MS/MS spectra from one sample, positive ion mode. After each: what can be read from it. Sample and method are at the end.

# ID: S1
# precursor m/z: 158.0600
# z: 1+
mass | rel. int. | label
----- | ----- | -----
57.0703 | 4 | 
89.0386 | 72 | C7H5+ (loss of C3H3NO)
102.0913 | 15 | 
115.9642 | 5 | 
117.0334 | 100 | C8H5O+ (loss of C2H3N)
117.0696 | 4 | 
117.9593 | 4 | 
118.0365 | 5 | 
125.0023 | 3 | 
129.0698 | 3 | 
130.0651 | 16 | C9H8N+ (loss of CO)
131.0854 | 5 | 
135.0438 | 10 | 
158.0601 | 72 | C10H8NO+ (precursor)
Interpretation: Ion formula C10H8NO+; adduct and structure open. RT 288 s.

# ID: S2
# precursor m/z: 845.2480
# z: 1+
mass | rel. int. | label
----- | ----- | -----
81.0337 | 3 | 
109.0283 | 11 | C6H5O2+
117.0335 | 2 | 
127.0390 | 5 | C6H7O3+
145.0284 | 23 | C9H5O2+
147.0441 | 3 | 
169.0495 | 16 | C8H9O4+
177.0545 | 100 | C10H9O3+
178.0580 | 4 | 
285.0756 | 3 | 
303.0859 | 2 | 
Interpretation: Ion formula C40H45O20+; adduct and structure open. RT 289 s.

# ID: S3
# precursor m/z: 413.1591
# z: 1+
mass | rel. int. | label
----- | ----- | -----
88.0672 | 3 | 
91.0540 | 7 | C7H7+
119.0492 | 28 | C8H7O+
132.0566 | 16 | C9H8O+•
137.0588 | 4 | C8H9O2+
147.0439 | 34 | C9H7O2+
148.0483 | 4 | 
151.0747 | 21 | C9H11O2+
161.0594 | 17 | C10H9O2+
176.8376 | 4 | 
177.0531 | 5 | 
179.0701 | 100 | C10H11O3+
180.1854 | 4 | 
191.0702 | 16 | C11H11O3+
192.0781 | 6 | 
308.9910 | 4 | 
321.1124 | 5 | C20H17O4+ (loss of C3H8O3)
353.1346 | 4 | 
381.1329 | 80 | C22H21O6+ (loss of CH4O)
382.1362 | 7 | 
413.1643 | 5 | 
Interpretation: Best ion formula, uncertain: C23H25O7+. RT 299 s.

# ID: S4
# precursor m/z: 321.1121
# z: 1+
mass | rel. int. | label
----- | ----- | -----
59.0350 | 1 | 
68.0554 | 1 | 
81.0337 | 2 | C5H5O+
109.0287 | 1 | C6H5O2+
131.0704 | 2 | 
145.0285 | 2 | C9H5O2+ (loss of C11H12O2)
149.0597 | 1 | C9H9O2+ (loss of C11H8O2)
161.0597 | 2 | C10H9O2+ (loss of C10H8O2)
177.0546 | 10 | C10H9O3+ (loss of C10H8O)
215.0857 | 7 | C17H11+ (loss of C3H6O4)
218.0724 | 2 | 
232.0885 | 2 | 
233.0953 | 18 | C17H13O+ (loss of C3H4O3)
260.0833 | 7 | C18H12O2+•
261.0908 | 30 | C18H13O2+ (loss of C2H4O2)
262.0960 | 3 | 
263.0715 | 2 | 
277.0832 | 3 | 
278.0935 | 10 | C18H14O3+•
288.0779 | 6 | C19H12O3+•
289.0851 | 30 | C19H13O3+ (loss of CH4O)
290.0915 | 11 | 
291.0645 | 3 | C18H11O4+ (loss of C2H6)
291.0995 | 3 | 
293.1176 | 12 | C19H17O3+ (loss of CO)
306.0882 | 29 | C19H14O4+•
321.1118 | 100 | C20H17O4+ (precursor)
Interpretation: Ion formula C20H17O4+; adduct and structure open. RT 290 s.

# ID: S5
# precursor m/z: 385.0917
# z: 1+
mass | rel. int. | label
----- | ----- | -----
79.0544 | 1 | C6H7+
81.0699 | 1 | C6H9+
91.0543 | 1 | C7H7+
107.0490 | 3 | C7H7O+
137.0596 | 1 | C8H9O2+
147.0443 | 2 | C9H7O2+
167.0700 | 6 | C9H11O3+
181.0493 | 1 | C9H9O4+
182.0527 | 1 | 
201.0541 | 1 | C12H9O3+ (loss of C8H8O5)
231.0644 | 4 | C13H11O4+ (loss of C7H6O4)
255.0643 | 1 | C15H11O4+ (loss of C5H6O4)
256.0726 | 1 | C15H12O4+•
270.0515 | 1 | 
284.0666 | 1 | 
287.0553 | 1 | C15H11O6+ (loss of C5H6O2)
299.0543 | 6 | C16H11O6+ (loss of C4H6O2)
300.0600 | 1 | 
311.0543 | 1 | C17H11O6+ (loss of C3H6O2)
313.0699 | 2 | C17H13O6+ (loss of C3H4O2)
315.0489 | 3 | C16H11O7+ (loss of C4H6O)
315.0854 | 7 | C17H15O6+ (loss of C3H2O2)
316.0563 | 1 | 
316.0890 | 1 | 
329.0658 | 2 | C17H13O7+ (loss of C3H4O)
331.0811 | 10 | C17H15O7+ (loss of C3H2O)
341.0658 | 10 | C18H13O7+ (loss of C2H4O)
342.0694 | 1 | 
349.1980 | 2 | 
353.1008 | 1 | 
357.0949 | 1 | 
367.0797 | 1 | C20H15O7+ (loss of H2O)
367.1186 | 1 | 
385.0913 | 100 | C20H17O8+ (precursor)
Interpretation: Best ion formula, uncertain: C20H17O8+. RT 298 s.
Candidates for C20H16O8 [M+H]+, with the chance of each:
COc1cc(O)c2c(=O)c3c(OC)cc4c(c3oc2c1OC)C1C=COC1O4 (11%)
other (89%)

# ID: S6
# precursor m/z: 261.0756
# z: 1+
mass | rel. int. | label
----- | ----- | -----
57.0699 | 4 | 
67.0546 | 10 | C5H7+ (loss of C9H6O5)
79.0543 | 7 | C6H7+ (loss of C8H6O5)
81.0699 | 8 | C6H9+ (loss of C8H4O5)
93.0698 | 22 | C7H9+ (loss of C7H4O5)
95.0856 | 9 | 
105.0696 | 6 | C8H9+ (loss of C6H4O5)
107.0491 | 10 | C7H7O+ (loss of C7H6O4)
107.0855 | 10 | 
109.1011 | 6 | 
117.0702 | 10 | C9H9+ (loss of C5H4O5)
121.0280 | 10 | C7H5O2+ (loss of C7H8O3)
121.1009 | 26 | 
131.0493 | 8 | C9H7O+ (loss of C5H6O4)
131.0859 | 8 | C10H11+ (loss of C4H2O5)
132.0567 | 8 | 
135.1166 | 9 | 
145.0647 | 34 | C10H9O+ (loss of C4H4O4)
145.1010 | 10 | C11H13+ (loss of C3O5)
147.1162 | 5 | 
149.1321 | 7 | 
155.0496 | 5 | C11H7O+ (loss of C3H6O4)
159.1162 | 6 | 
161.0100 | 5 | 
167.0702 | 21 | 
173.0599 | 36 | C11H9O2+ (loss of C3H4O3)
183.0442 | 26 | C12H7O2+ (loss of C2H6O3)
201.0544 | 100 | C12H9O3+ (loss of C2H4O2)
228.0408 | 5 | 
229.0498 | 70 | C13H9O4+ (loss of CH4O)
233.0801 | 10 | C13H13O4+ (loss of CO)
243.2102 | 20 | 
245.0630 | 20 | 
261.0734 | 41 | C14H13O5+ (precursor)
Interpretation: Ion formula C14H13O5+; adduct and structure open. RT 296 s.

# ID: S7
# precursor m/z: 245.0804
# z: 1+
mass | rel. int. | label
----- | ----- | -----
55.0547 | 1 | C4H7+ (loss of C10H6O4)
57.0339 | 1 | C3H5O+ (loss of C11H8O3)
69.0700 | 1 | 
91.0543 | 2 | C7H7+ (loss of C7H6O4)
95.0857 | 1 | 
97.1011 | 3 | 
103.0540 | 1 | C8H7+ (loss of C6H6O4)
104.0620 | 2 | C8H8+•
117.0695 | 2 | C9H9+ (loss of C5H4O4)
125.0960 | 4 | 
128.0616 | 2 | C10H8+•
129.0698 | 9 | C10H9+ (loss of C4H4O4)
131.0490 | 2 | C9H7O+ (loss of C5H6O3)
131.0855 | 2 | C10H11+ (loss of C4H2O4)
135.0437 | 2 | C8H7O2+ (loss of C6H6O2)
155.0858 | 2 | C12H11+ (loss of C2H2O4)
156.0570 | 2 | C11H8O+•
157.0651 | 11 | C11H9O+ (loss of C3H4O3)
168.0925 | 1 | 
171.1150 | 1 | 
173.0601 | 1 | C11H9O2+ (loss of C3H4O2)
174.0671 | 2 | C11H10O2+•
183.1169 | 2 | 
184.0516 | 12 | C12H8O2+•
185.0591 | 8 | C12H9O2+ (loss of C2H4O2)
185.0958 | 1 | 
189.1123 | 2 | 
191.0334 | 8 | C10H7O4+ (loss of C4H6)
202.0611 | 2 | 
212.0467 | 16 | C13H8O3+•
213.0528 | 1 | 
217.0860 | 2 | C13H13O3+ (loss of CO)
226.7861 | 1 | 
227.1062 | 5 | 
230.0577 | 15 | C13H10O4+•
245.0806 | 100 | C14H13O4+ (precursor)
Interpretation: Ion formula C14H13O4+; adduct and structure open. RT 303 s.

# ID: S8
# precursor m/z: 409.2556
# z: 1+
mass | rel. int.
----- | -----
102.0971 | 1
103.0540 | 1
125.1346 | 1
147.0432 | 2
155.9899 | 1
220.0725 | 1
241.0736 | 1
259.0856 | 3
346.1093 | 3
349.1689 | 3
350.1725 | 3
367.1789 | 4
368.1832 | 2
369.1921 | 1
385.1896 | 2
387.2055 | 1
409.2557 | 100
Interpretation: Not annotated. RT 291 s.

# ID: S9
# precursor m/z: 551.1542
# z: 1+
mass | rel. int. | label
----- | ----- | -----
104.1072 | 2 | 
122.0360 | 2 | 
137.0598 | 100 | C8H9O2+
138.0627 | 2 | 
145.0289 | 3 | 
147.0441 | 45 | C9H7O2+
148.0479 | 12 | 
177.0545 | 14 | C10H9O3+
181.0496 | 3 | 
184.0728 | 19 | C9H12O4+•
213.1270 | 10 | C15H17O+
219.0656 | 8 | C12H11O4+
220.0687 | 2 | 
331.0790 | 3 | 
334.0468 | 2 | 
340.0547 | 3 | 
355.0810 | 48 | C19H15O7+ (loss of C10H12O4)
367.0812 | 16 | C20H15O7+ (loss of C9H12O4)
491.1330 | 35 | C27H23O9+ (loss of C2H4O2)
Interpretation: Ion C29H27O11+, likely [M+H]+ of C29H26O11; structure open. RT 282 s.

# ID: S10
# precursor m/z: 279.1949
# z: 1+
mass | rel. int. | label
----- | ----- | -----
55.0547 | 6 | C4H7+
57.0702 | 6 | C4H9+
67.0545 | 5 | C5H7+
69.0337 | 5 | C4H5O+
69.0701 | 30 | C5H9+
79.0543 | 6 | C6H7+
81.0700 | 13 | C6H9+ (loss of C11H18O3)
83.0129 | 8 | C4H3O2+ (loss of C13H24O)
83.0856 | 15 | C6H11+ (loss of C11H16O3)
93.0698 | 6 | C7H9+ (loss of C10H18O3)
95.0856 | 9 | C7H11+ (loss of C10H16O3)
97.0648 | 19 | C6H9O+ (loss of C11H18O2)
97.1011 | 7 | C7H13+ (loss of C10H14O3)
107.0854 | 9 | C8H11+ (loss of C9H16O3)
109.0650 | 6 | C7H9O+ (loss of C10H18O2)
109.1011 | 5 | C8H13+ (loss of C9H14O3)
121.1011 | 10 | C9H13+ (loss of C8H14O3)
123.1167 | 4 | 
125.0233 | 17 | C6H5O3+ (loss of C11H22)
125.0596 | 100 | C7H9O2+ (loss of C10H18O)
125.0960 | 3 | 
135.1164 | 5 | C10H15+ (loss of C7H12O3)
137.0595 | 4 | 
149.1322 | 4 | 
153.0545 | 78 | C8H9O3+ (loss of C9H18)
154.0625 | 9 | 
155.0702 | 55 | C8H11O3+ (loss of C9H16)
163.1483 | 5 | C12H19+ (loss of C5H8O3)
167.0703 | 26 | C9H11O3+ (loss of C8H16)
177.0912 | 4 | C11H13O2+ (loss of C6H14O)
177.1637 | 7 | C13H21+ (loss of C4H6O3)
223.1691 | 21 | C14H23O2+ (loss of C3H4O)
233.1905 | 7 | C16H25O+ (loss of CH2O2)
241.1794 | 5 | C14H25O3+ (loss of C3H2)
261.1847 | 6 | C17H25O2+ (loss of H2O)
279.1950 | 65 | C17H27O3+ (precursor)
Interpretation: Ion formula C17H27O3+; adduct and structure open. RT 299 s.

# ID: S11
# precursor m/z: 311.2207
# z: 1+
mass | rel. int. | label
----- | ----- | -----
55.0547 | 28 | C4H7+
67.0545 | 28 | C5H7+
69.0700 | 13 | C5H9+
71.0858 | 36 | C5H11+
79.0544 | 17 | C6H7+
81.0336 | 15 | C5H5O+
81.0699 | 31 | C6H9+
83.0492 | 12 | C5H7O+
83.0855 | 34 | C6H11+
91.0543 | 12 | C7H7+
93.0699 | 20 | C7H9+
95.0490 | 26 | C6H7O+
95.0854 | 19 | C7H11+
97.1011 | 24 | C7H13+
99.0804 | 29 | C6H11O+
107.0855 | 22 | C8H11+
109.1011 | 26 | C8H13+
119.0850 | 10 | C9H11+ (loss of C9H20O4)
121.1011 | 11 | C9H13+ (loss of C9H18O4)
125.0960 | 30 | C8H13O+ (loss of C10H18O3)
133.1012 | 10 | C10H13+ (loss of C8H18O4)
135.1164 | 13 | C10H15+ (loss of C8H16O4)
137.0596 | 34 | 
139.1116 | 31 | C9H15O+ (loss of C9H16O3)
149.0962 | 13 | C10H13O+ (loss of C8H18O3)
151.1119 | 15 | C10H15O+ (loss of C8H16O3)
163.1117 | 55 | C11H15O+ (loss of C7H16O3)
177.1270 | 13 | C12H17O+ (loss of C6H14O3)
189.1122 | 12 | 
193.1220 | 16 | 
195.1378 | 23 | C12H19O2+ (loss of C6H12O2)
275.1999 | 25 | C18H27O2+ (loss of 2 H2O)
279.1001 | 15 | 
293.2104 | 100 | C18H29O3+ (loss of H2O)
294.2140 | 11 | 
311.2200 | 16 | C18H31O4+ (precursor)
Interpretation: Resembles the [M+H]+ spectrum of FA 18:3;O (m/z 295.2268); the precursor differs by +O. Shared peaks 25, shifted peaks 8. Ion C18H31O4+, neutral C18H30O4. The formula is firmer than the structure. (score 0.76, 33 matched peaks). RT 280 s.

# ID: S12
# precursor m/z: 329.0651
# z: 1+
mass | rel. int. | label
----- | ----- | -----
137.0596 | 32 | 
149.0596 | 10 | C9H9O2+ (loss of C8H4O5)
151.0390 | 9 | C8H7O3+ (loss of C9H6O4)
153.0182 | 100 | C7H5O4+ (loss of C10H8O3)
175.0750 | 7 | 
213.0547 | 22 | C13H9O3+ (loss of C4H4O4)
241.0495 | 86 | C14H9O4+ (loss of C3H4O3)
242.0527 | 3 | 
243.0628 | 2 | 
255.0652 | 3 | 
258.0522 | 9 | 
269.0442 | 13 | C15H9O5+ (loss of C2H4O2)
269.0811 | 6 | 
273.0747 | 22 | C15H13O5+ (loss of C2O2)
283.0599 | 3 | 
284.0320 | 3 | 
286.0478 | 27 | C15H10O6+•
286.0816 | 3 | 
297.0758 | 11 | 
301.0701 | 22 | C16H13O6+ (loss of CO)
301.1067 | 15 | 
302.0753 | 2 | 
311.0548 | 3 | 
314.0408 | 7 | 
329.0649 | 39 | C17H13O7+ (precursor)
Interpretation: Ion formula C17H13O7+; adduct and structure open. RT 283 s.

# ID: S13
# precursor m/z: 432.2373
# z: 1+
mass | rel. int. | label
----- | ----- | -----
69.0337 | 6 | C4H5O+
83.0491 | 3 | 
93.0697 | 3 | 
105.0699 | 100 | C8H9+
106.0732 | 3 | 
111.0441 | 3 | 
119.0493 | 4 | C8H7O+
121.0647 | 30 | C8H9O+
129.0544 | 4 | C6H9O3+
147.0439 | 14 | C9H7O2+
147.0648 | 5 | C6H11O4+
267.1219 | 2 | 
Interpretation: Ion C24H34NO6+, likely [M+NH4]+ of C24H30O6; structure open. RT 306 s.

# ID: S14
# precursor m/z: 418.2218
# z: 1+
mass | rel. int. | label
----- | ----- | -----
69.0336 | 8 | C4H5O+
93.0702 | 3 | 
105.0699 | 100 | C8H9+
106.0733 | 3 | 
111.0442 | 2 | 
121.0647 | 42 | C8H9O+
129.0544 | 4 | 
147.0639 | 2 | 
167.0700 | 10 | C10H10NNa+•
168.0741 | 3 | 
181.0493 | 3 | 
274.2952 | 2 | 
Interpretation: Ion C22H29N5NaO2+; neutral C22H29N5O2, RDBE 11; structure open. RT 306 s.

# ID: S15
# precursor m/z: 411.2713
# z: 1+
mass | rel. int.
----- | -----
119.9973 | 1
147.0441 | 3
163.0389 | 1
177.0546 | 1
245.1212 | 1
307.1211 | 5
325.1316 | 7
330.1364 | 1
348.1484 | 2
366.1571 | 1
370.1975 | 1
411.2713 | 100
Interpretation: No annotation. RT 309 s.

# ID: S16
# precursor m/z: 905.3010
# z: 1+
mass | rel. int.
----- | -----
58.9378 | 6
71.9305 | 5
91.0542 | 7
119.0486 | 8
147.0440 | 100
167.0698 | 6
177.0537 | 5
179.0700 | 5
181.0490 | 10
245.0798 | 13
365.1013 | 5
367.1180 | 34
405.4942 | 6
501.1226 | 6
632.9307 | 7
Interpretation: Unassigned. RT 307 s.

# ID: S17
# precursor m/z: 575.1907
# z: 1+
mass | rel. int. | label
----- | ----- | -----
119.0491 | 6 | C8H7O+
137.0602 | 4 | C8H9O2+
147.0440 | 100 | C9H7O2+
148.0476 | 6 | 
167.0706 | 3 | 
177.0551 | 4 | C10H9O3+
221.0806 | 21 | C12H13O4+
249.0919 | 6 | C17H13O2+
277.0855 | 21 | C18H13O3+
278.0914 | 3 | 
281.1173 | 13 | C18H17O3+
294.0877 | 15 | C18H14O4+•
305.0806 | 4 | 
309.1117 | 28 | C19H17O4+
310.1158 | 3 | 
337.1068 | 24 | C20H17O5+
Interpretation: Ion formula C32H31O10+; adduct and structure open. RT 277 s.

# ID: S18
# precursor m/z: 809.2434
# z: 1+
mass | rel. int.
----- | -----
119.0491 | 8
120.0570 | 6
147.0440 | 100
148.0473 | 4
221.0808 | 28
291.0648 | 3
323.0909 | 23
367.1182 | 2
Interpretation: No confident match or formula. RT 280 s.

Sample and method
Source given for the study: C57BL/6N
Acquired on: Q Exactive
Study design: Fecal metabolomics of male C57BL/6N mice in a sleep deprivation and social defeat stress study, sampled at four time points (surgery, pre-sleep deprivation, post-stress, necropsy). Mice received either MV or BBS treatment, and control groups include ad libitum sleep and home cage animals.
Sample metadata: method: C18 reverse phase, positive mode, Q Exactive; latitude and longitude as deposited: 42.06 N, 87.67 W; extract: methanol-water (1:1); time: post stress; material: rodent bedding
Project: ONR Primary - Stool
MassIVE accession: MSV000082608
